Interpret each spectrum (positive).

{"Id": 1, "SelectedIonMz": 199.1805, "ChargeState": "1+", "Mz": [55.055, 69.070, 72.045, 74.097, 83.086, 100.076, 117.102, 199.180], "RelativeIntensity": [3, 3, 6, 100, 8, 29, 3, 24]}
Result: C11H23N2O+; most likely C11H22N2O as [M+H]+. No structure assigned. Class: Organic carbonic acids and derivatives. Estimated probability 0.96. It comes off at 797 s.
Chance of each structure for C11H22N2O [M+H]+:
  0.20 3-cyclohexyl-1,1-diethylurea, CCN(CC)C(=O)NC1CCCCC1
  0.80 something else
Assigned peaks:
  72.045 = C3H6NO+
  74.097 = C4H12N+
  83.086 = C6H11+
  100.076 = C5H10NO+
  199.180 = precursor

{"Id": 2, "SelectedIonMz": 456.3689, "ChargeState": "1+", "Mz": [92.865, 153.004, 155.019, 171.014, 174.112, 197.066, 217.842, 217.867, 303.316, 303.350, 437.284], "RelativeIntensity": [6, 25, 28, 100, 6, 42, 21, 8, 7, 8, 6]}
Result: Unassigned. It comes off at 798 s.

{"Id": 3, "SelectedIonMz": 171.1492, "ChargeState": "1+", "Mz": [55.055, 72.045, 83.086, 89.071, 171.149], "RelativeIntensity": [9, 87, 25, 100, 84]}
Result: C9H19N2O+; most likely C9H18N2O as [M+H]+. No structure assigned. Estimated probability 0.91. It comes off at 801 s.
Chance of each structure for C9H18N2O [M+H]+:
  0.28 3-Cyclohexyl-1,1-dimethylurea, CN(C)C(=O)NC1CCCCC1
  0.72 something else
Assigned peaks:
  55.055 = C4H7+
  72.045 = C3H6NO+
  83.086 = C6H11+
  89.071 = C3H9N2O+
  171.149 = precursor

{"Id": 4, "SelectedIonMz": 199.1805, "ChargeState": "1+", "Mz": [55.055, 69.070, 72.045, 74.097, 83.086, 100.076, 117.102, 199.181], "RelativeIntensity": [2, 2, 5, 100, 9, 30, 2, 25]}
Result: C11H23N2O+; most likely C11H22N2O as [M+H]+. No structure assigned. Estimated probability 0.96. It comes off at 803 s.
Chance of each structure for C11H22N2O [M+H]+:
  0.20 3-cyclohexyl-1,1-diethylurea, CCN(CC)C(=O)NC1CCCCC1
  0.80 something else
Assigned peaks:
  72.045 = C3H6NO+
  74.097 = C4H12N+
  83.086 = C6H11+
  100.076 = C5H10NO+
  199.181 = precursor

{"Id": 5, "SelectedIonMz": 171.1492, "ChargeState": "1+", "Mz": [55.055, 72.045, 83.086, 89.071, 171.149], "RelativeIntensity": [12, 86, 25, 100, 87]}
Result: C9H19N2O+; most likely C9H18N2O as [M+H]+. No structure assigned. Estimated probability 0.91. It comes off at 807 s.
Chance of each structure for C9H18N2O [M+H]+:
  0.28 3-Cyclohexyl-1,1-dimethylurea, CN(C)C(=O)NC1CCCCC1
  0.72 something else
Assigned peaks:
  55.055 = C4H7+
  72.045 = C3H6NO+
  83.086 = C6H11+
  89.071 = C3H9N2O+
  171.149 = precursor

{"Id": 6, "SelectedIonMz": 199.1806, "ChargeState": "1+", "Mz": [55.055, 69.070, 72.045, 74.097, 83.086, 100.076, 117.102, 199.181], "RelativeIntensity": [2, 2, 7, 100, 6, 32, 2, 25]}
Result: C11H23N2O+; most likely C11H22N2O as [M+H]+. No structure assigned. Class: Organic carbonic acids and derivatives. Estimated probability 0.96. It comes off at 809 s.
Chance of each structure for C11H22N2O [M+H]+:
  0.20 3-cyclohexyl-1,1-diethylurea, CCN(CC)C(=O)NC1CCCCC1
  0.80 something else
Assigned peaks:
  72.045 = C3H6NO+
  74.097 = C4H12N+
  83.086 = C6H11+
  100.076 = C5H10NO+
  199.181 = precursor

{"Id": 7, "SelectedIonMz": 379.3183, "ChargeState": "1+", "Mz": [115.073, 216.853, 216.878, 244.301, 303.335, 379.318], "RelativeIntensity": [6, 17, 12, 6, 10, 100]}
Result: Unassigned. It comes off at 811 s.

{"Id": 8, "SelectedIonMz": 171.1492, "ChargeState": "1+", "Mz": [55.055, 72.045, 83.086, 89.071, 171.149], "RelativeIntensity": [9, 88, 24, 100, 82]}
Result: C9H19N2O+; most likely C9H18N2O as [M+H]+. No structure assigned. Estimated probability 0.91. It comes off at 812 s.
Chance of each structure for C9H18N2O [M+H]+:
  0.28 3-Cyclohexyl-1,1-dimethylurea, CN(C)C(=O)NC1CCCCC1
  0.72 something else
Assigned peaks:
  55.055 = C4H7+
  72.045 = C3H6NO+
  83.086 = C6H11+
  89.071 = C3H9N2O+
  171.149 = precursor

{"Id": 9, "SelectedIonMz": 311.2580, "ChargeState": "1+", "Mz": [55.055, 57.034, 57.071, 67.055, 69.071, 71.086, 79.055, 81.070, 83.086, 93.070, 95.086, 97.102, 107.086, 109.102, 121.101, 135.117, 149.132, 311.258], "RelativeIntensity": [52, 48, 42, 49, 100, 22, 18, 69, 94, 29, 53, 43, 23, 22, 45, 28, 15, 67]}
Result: Composition C19H35O3+; not identified further. Class: Glycerolipids. Estimated probability 1.00. It comes off at 814 s.
Assigned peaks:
  55.055 = C4H7+
  57.034 = C3H5O+
  57.071 = C4H9+
  67.055 = C5H7+
  69.071 = C5H9+
  71.086 = C5H11+
  79.055 = C6H7+
  81.070 = C6H9+
  83.086 = C6H11+
  93.070 = C7H9+
  95.086 = C7H11+
  97.102 = C7H13+
  107.086 = C8H11+
  109.102 = C8H13+
  121.101 = C9H13+
  135.117 = C10H15+
  149.132 = C11H17+
  311.258 = precursor

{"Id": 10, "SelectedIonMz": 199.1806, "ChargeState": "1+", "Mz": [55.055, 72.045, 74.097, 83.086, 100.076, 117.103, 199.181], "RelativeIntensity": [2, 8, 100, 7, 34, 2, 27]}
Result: C11H23N2O+; most likely C11H22N2O as [M+H]+. No structure assigned. Estimated probability 0.96. It comes off at 815 s.
Chance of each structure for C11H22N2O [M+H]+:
  0.20 3-cyclohexyl-1,1-diethylurea, CCN(CC)C(=O)NC1CCCCC1
  0.80 something else
Assigned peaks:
  72.045 = C3H6NO+
  74.097 = C4H12N+
  83.086 = C6H11+
  100.076 = C5H10NO+
  199.181 = precursor

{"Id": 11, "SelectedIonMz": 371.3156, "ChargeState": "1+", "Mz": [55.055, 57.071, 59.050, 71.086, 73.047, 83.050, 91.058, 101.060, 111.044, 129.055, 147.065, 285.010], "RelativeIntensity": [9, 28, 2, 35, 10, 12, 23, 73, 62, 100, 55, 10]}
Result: [M+H]+, C22H42O4, CCCCC(CC)COC(=O)CCCCC(=O)OCC(CC)CCCC, Di(2-ethylhexyl) adipate [level 2]. (Fatty Acyls). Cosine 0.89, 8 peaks. It comes off at 815 s.
Assigned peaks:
  55.055 = C4H7+
  57.071 = C4H9+ from *CCCC
  71.086 = C5H11+
  83.050 = C5H7O+
  101.060 = C5H9O2+
  111.044 = C6H7O2+
  129.055 = C6H9O3+
  147.065 = C6H11O4+

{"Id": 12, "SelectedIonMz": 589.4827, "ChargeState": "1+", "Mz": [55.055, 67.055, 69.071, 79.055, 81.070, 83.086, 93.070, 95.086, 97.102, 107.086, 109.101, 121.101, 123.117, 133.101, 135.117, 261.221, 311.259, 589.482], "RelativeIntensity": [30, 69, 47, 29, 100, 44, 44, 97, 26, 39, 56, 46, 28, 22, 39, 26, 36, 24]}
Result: Ion formula probably C37H65O5+. It comes off at 817 s.
Assigned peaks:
  55.055 = C4H7+
  67.055 = C5H7+
  69.071 = C5H9+
  79.055 = C6H7+
  81.070 = C6H9+
  83.086 = C6H11+
  93.070 = C7H9+
  95.086 = C7H11+
  97.102 = C7H13+
  107.086 = C8H11+
  109.101 = C8H13+
  121.101 = C9H13+
  123.117 = C9H15+
  133.101 = C10H13+
  135.117 = C10H15+
  261.221 = C18H29O+
  311.259 = C19H35O3+
  589.482 = precursor

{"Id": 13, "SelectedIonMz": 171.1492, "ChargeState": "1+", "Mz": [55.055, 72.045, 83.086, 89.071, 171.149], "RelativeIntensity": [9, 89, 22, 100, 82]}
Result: C9H19N2O+; most likely C9H18N2O as [M+H]+. No structure assigned. Estimated probability 0.91. It comes off at 818 s.
Chance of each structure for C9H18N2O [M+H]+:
  0.28 3-Cyclohexyl-1,1-dimethylurea, CN(C)C(=O)NC1CCCCC1
  0.72 something else
Assigned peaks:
  55.055 = C4H7+
  72.045 = C3H6NO+
  83.086 = C6H11+
  89.071 = C3H9N2O+
  171.149 = precursor

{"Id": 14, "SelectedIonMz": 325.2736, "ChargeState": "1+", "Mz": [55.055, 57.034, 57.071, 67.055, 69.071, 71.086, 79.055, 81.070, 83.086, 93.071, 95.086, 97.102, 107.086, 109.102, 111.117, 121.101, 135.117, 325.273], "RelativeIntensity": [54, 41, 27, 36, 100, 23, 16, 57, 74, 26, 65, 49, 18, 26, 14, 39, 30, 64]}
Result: Composition C20H37O3+; not identified further. Estimated probability 1.00. It comes off at 820 s.
Assigned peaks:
  55.055 = C4H7+
  57.034 = C3H5O+
  57.071 = C4H9+
  67.055 = C5H7+
  69.071 = C5H9+
  71.086 = C5H11+
  79.055 = C6H7+
  81.070 = C6H9+
  83.086 = C6H11+
  93.071 = C7H9+
  95.086 = C7H11+
  97.102 = C7H13+
  107.086 = C8H11+
  109.102 = C8H13+
  111.117 = C8H15+
  121.101 = C9H13+
  135.117 = C10H15+
  325.273 = precursor

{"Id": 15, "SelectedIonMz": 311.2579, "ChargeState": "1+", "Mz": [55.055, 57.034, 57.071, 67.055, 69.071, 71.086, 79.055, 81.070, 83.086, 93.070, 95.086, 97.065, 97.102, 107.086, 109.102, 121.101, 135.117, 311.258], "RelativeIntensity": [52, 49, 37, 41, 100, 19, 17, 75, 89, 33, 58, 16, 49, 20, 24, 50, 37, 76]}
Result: Composition C19H35O3+; not identified further. Class: Glycerolipids. Estimated probability 1.00. It comes off at 820 s.
Assigned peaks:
  55.055 = C4H7+
  57.034 = C3H5O+
  57.071 = C4H9+
  67.055 = C5H7+
  69.071 = C5H9+
  71.086 = C5H11+
  79.055 = C6H7+
  81.070 = C6H9+
  83.086 = C6H11+
  93.070 = C7H9+
  95.086 = C7H11+
  97.065 = C6H9O+
  97.102 = C7H13+
  107.086 = C8H11+
  109.102 = C8H13+
  121.101 = C9H13+
  135.117 = C10H15+
  311.258 = precursor

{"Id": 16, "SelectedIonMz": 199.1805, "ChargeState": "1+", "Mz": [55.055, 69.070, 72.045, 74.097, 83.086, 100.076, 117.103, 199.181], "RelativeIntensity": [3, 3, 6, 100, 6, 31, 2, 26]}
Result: C11H23N2O+; most likely C11H22N2O as [M+H]+. No structure assigned. Class: Organic carbonic acids and derivatives. Estimated probability 0.96. It comes off at 821 s.
Chance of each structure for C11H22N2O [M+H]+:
  0.20 3-cyclohexyl-1,1-diethylurea, CCN(CC)C(=O)NC1CCCCC1
  0.80 something else
Assigned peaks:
  72.045 = C3H6NO+
  74.097 = C4H12N+
  83.086 = C6H11+
  100.076 = C5H10NO+
  199.181 = precursor

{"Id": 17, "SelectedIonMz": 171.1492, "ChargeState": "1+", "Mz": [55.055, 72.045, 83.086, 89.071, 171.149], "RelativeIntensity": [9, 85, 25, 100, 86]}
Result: C9H19N2O+; most likely C9H18N2O as [M+H]+. No structure assigned. Estimated probability 0.91. It comes off at 824 s.
Chance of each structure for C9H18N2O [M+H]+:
  0.28 3-Cyclohexyl-1,1-dimethylurea, CN(C)C(=O)NC1CCCCC1
  0.72 something else
Assigned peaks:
  55.055 = C4H7+
  72.045 = C3H6NO+
  83.086 = C6H11+
  89.071 = C3H9N2O+
  171.149 = precursor

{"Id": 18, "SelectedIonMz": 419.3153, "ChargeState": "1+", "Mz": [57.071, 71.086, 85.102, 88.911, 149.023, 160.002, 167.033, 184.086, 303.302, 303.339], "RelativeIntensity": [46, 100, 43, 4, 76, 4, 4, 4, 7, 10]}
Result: Level 4: C26H42O4 | [M+H]+. It comes off at 824 s.
Assigned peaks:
  57.071 = C4H9+
  71.086 = C5H11+
  85.102 = C6H13+
  149.023 = C8H5O3+

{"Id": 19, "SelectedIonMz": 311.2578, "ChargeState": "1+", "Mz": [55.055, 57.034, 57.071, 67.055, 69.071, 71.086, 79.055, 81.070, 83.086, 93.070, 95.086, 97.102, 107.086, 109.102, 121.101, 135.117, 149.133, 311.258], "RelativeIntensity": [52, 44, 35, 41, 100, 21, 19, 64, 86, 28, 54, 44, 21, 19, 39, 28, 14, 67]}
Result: Composition C19H35O3+; not identified further. Class: Glycerolipids. Estimated probability 1.00. It comes off at 826 s.
Assigned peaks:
  55.055 = C4H7+
  57.034 = C3H5O+
  57.071 = C4H9+
  67.055 = C5H7+
  69.071 = C5H9+
  71.086 = C5H11+
  79.055 = C6H7+
  81.070 = C6H9+
  83.086 = C6H11+
  93.070 = C7H9+
  95.086 = C7H11+
  97.102 = C7H13+
  107.086 = C8H11+
  109.102 = C8H13+
  121.101 = C9H13+
  135.117 = C10H15+
  149.133 = C11H17+
  311.258 = precursor

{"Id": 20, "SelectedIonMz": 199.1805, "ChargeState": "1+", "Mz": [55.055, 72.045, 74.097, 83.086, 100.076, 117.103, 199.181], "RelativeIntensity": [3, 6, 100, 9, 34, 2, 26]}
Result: C11H23N2O+; most likely C11H22N2O as [M+H]+. No structure assigned. Class: Organic carbonic acids and derivatives. Estimated probability 0.96. It comes off at 826 s.
Chance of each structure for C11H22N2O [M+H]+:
  0.20 3-cyclohexyl-1,1-diethylurea, CCN(CC)C(=O)NC1CCCCC1
  0.80 something else
Assigned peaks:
  72.045 = C3H6NO+
  74.097 = C4H12N+
  83.086 = C6H11+
  100.076 = C5H10NO+
  199.181 = precursor

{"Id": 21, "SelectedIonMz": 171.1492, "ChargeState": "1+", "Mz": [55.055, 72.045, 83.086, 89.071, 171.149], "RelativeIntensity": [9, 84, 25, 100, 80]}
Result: C9H19N2O+; most likely C9H18N2O as [M+H]+. No structure assigned. Estimated probability 0.90. It comes off at 830 s.
Chance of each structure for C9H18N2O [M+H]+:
  0.28 3-Cyclohexyl-1,1-dimethylurea, CN(C)C(=O)NC1CCCCC1
  0.72 something else
Assigned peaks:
  55.055 = C4H7+
  72.045 = C3H6NO+
  83.086 = C6H11+
  89.071 = C3H9N2O+
  171.149 = precursor

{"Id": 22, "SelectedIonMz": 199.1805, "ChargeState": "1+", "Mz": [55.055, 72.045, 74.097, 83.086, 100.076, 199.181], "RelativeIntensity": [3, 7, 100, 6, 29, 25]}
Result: C11H23N2O+; most likely C11H22N2O as [M+H]+. No structure assigned. Class: Organic carbonic acids and derivatives. Estimated probability 0.96. It comes off at 832 s.
Chance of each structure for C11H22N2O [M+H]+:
  0.20 3-cyclohexyl-1,1-diethylurea, CCN(CC)C(=O)NC1CCCCC1
  0.80 something else
Assigned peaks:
  72.045 = C3H6NO+
  74.097 = C4H12N+
  83.086 = C6H11+
  100.076 = C5H10NO+
  199.181 = precursor

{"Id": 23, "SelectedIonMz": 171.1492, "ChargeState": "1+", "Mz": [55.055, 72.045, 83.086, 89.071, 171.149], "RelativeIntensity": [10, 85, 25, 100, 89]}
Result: C9H19N2O+; most likely C9H18N2O as [M+H]+. No structure assigned. Estimated probability 0.91. It comes off at 835 s.
Chance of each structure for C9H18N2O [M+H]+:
  0.28 3-Cyclohexyl-1,1-dimethylurea, CN(C)C(=O)NC1CCCCC1
  0.72 something else
Assigned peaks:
  55.055 = C4H7+
  72.045 = C3H6NO+
  83.086 = C6H11+
  89.071 = C3H9N2O+
  171.149 = precursor

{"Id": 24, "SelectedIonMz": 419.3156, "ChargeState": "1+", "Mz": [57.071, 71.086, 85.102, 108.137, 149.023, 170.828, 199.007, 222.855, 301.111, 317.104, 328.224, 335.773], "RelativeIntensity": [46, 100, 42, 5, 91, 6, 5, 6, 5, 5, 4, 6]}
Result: Ion C26H43O4+; neutral C26H42O4, RDBE 6; structure open. It comes off at 835 s.
Assigned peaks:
  57.071 = C4H9+
  71.086 = C5H11+
  85.102 = C6H13+
  149.023 = C8H5O3+

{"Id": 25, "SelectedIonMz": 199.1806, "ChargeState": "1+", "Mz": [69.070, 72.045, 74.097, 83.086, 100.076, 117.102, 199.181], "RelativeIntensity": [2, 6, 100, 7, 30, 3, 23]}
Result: C11H23N2O+; most likely C11H22N2O as [M+H]+. No structure assigned. Class: Organic carbonic acids and derivatives. Estimated probability 0.96. It comes off at 838 s.
Chance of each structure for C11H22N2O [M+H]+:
  0.20 3-cyclohexyl-1,1-diethylurea, CCN(CC)C(=O)NC1CCCCC1
  0.80 something else
Assigned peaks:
  72.045 = C3H6NO+
  74.097 = C4H12N+
  83.086 = C6H11+
  100.076 = C5H10NO+
  199.181 = precursor

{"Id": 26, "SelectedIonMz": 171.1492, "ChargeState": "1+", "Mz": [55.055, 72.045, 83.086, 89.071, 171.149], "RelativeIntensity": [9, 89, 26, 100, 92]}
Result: C9H19N2O+; most likely C9H18N2O as [M+H]+. No structure assigned. Estimated probability 0.91. It comes off at 840 s.
Chance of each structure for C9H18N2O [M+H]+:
  0.28 3-Cyclohexyl-1,1-dimethylurea, CN(C)C(=O)NC1CCCCC1
  0.72 something else
Assigned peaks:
  55.055 = C4H7+
  72.045 = C3H6NO+
  83.086 = C6H11+
  89.071 = C3H9N2O+
  171.149 = precursor

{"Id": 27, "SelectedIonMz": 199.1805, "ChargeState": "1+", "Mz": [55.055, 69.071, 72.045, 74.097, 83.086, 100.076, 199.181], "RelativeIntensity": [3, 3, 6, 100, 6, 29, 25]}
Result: C11H23N2O+; most likely C11H22N2O as [M+H]+. No structure assigned. Class: Organic carbonic acids and derivatives. Estimated probability 0.96. It comes off at 844 s.
Chance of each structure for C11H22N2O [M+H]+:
  0.20 3-cyclohexyl-1,1-diethylurea, CCN(CC)C(=O)NC1CCCCC1
  0.80 something else
Assigned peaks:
  72.045 = C3H6NO+
  74.097 = C4H12N+
  83.086 = C6H11+
  100.076 = C5H10NO+
  199.181 = precursor

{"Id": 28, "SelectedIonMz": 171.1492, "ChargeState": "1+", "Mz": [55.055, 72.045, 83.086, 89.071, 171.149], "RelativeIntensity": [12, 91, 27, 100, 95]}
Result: C9H19N2O+; most likely C9H18N2O as [M+H]+. No structure assigned. Estimated probability 0.91. It comes off at 847 s.
Chance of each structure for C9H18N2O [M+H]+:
  0.28 3-Cyclohexyl-1,1-dimethylurea, CN(C)C(=O)NC1CCCCC1
  0.72 something else
Assigned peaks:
  55.055 = C4H7+
  72.045 = C3H6NO+
  83.086 = C6H11+
  89.071 = C3H9N2O+
  171.149 = precursor

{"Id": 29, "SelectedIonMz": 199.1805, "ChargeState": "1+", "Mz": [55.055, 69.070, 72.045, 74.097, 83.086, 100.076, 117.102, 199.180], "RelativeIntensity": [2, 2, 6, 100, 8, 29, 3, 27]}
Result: C11H23N2O+; most likely C11H22N2O as [M+H]+. No structure assigned. Estimated probability 0.96. It comes off at 849 s.
Chance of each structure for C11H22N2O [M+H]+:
  0.20 3-cyclohexyl-1,1-diethylurea, CCN(CC)C(=O)NC1CCCCC1
  0.80 something else
Assigned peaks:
  72.045 = C3H6NO+
  74.097 = C4H12N+
  83.086 = C6H11+
  100.076 = C5H10NO+
  199.180 = precursor

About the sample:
Organism: Desmonostoc sp. PCC 7906
Instrument: Q Exactive HF
Study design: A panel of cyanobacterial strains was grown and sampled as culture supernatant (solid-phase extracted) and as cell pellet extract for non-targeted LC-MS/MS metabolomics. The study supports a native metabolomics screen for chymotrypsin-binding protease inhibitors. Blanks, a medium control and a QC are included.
Method: C18 reverse phase, positive ESI, Q Exactive HF
Extract: methanol-water (4:1)
Material: cell pellet
Dataset: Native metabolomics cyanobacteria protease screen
